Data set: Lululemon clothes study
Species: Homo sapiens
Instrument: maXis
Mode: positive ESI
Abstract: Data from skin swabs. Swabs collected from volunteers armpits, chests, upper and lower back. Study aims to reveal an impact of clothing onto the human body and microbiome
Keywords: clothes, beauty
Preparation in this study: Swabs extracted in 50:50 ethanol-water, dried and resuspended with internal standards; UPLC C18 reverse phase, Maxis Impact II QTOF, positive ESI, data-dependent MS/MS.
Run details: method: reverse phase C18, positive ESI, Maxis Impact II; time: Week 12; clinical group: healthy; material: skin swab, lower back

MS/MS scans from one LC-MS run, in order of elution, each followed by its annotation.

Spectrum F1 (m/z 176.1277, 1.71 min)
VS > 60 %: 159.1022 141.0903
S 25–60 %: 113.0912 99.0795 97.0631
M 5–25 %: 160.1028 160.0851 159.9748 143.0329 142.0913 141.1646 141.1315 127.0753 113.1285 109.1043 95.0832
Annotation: Composition C8H18NO3+; not identified further.
Peaks:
  159.1022: C8H15O3+
  141.0903: C8H13O2+
  127.0753: C7H11O2+
  99.0795: C6H11O+
  97.0631: C6H9O+

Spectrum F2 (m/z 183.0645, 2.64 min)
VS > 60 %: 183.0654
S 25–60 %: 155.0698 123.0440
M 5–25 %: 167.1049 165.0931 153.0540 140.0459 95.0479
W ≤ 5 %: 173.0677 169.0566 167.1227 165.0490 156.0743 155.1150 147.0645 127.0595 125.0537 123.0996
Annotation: Ion C9H11O4+, likely [M+H]+ of C9H10O4; structure open.
Peaks:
  183.0654: C9H11O4+ (precursor)
  155.0698: C8H11O3+
  153.0540: C8H9O3+
  123.0440: C7H7O2+
  95.0479: C6H7O+
Structure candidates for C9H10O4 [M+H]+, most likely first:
  0.32 Syringaldehyde, COc1cc(C=O)cc(OC)c1O
  0.09 2-hydroxy-4,6-dimethoxybenzaldehyde, COc1cc(O)c(C=O)c(OC)c1
  0.08 COC1=C(OC)C2OC2(C=O)C=C1
  0.51 other

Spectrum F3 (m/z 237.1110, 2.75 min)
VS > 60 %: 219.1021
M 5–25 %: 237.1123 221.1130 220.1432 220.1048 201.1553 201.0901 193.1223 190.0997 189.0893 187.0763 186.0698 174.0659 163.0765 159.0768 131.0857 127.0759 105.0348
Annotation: Composition C13H17O4+; not identified further.
Peaks:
  237.1123: C13H17O4+ (precursor)
  219.1021: C13H15O3+
  201.0901: C13H13O2+
  193.1223: C12H17O2+
  189.0893: C12H13O2+
  187.0763: C12H11O2+
  163.0765: C10H11O2+
  131.0857: C10H11+
  127.0759: C7H11O2+
  105.0348: C7H5O+

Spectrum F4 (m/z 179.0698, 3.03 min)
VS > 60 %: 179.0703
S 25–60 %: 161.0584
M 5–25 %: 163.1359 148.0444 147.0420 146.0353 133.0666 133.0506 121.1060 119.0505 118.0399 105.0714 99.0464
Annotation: Ion C10H11O3+, likely [M+H]+ of C10H10O3; structure open.
Peaks:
  179.0703: C10H11O3+ (precursor)
  161.0584: C10H9O2+
  133.0666: C9H9O+
  119.0505: C8H7O+
  105.0714: C8H9+
Structure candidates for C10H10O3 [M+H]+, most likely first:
  0.11 3-(3-hydroxy-4-methoxyphenyl)prop-2-enal, COc1ccc(C=CC=O)cc1O
  0.10 Coniferyl aldehyde, COc1cc(C=CC=O)ccc1O
  0.07 3-(2-hydroxy-5-methoxyphenyl)prop-2-enal, COc1ccc(O)c(C=CC=O)c1
  0.72 other

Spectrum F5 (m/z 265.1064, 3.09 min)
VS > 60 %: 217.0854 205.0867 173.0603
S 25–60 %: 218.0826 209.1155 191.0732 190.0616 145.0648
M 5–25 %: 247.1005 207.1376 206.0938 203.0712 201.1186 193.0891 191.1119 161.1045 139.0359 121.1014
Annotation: Composition C14H17O5+; not identified further.
Peaks:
  217.0854: C13H13O3+
  209.1155: C12H17O3+
  205.0867: C12H13O3+
  203.0712: C12H11O3+
  173.0603: C11H9O2+
  145.0648: C10H9O+
  121.1014: C9H13+
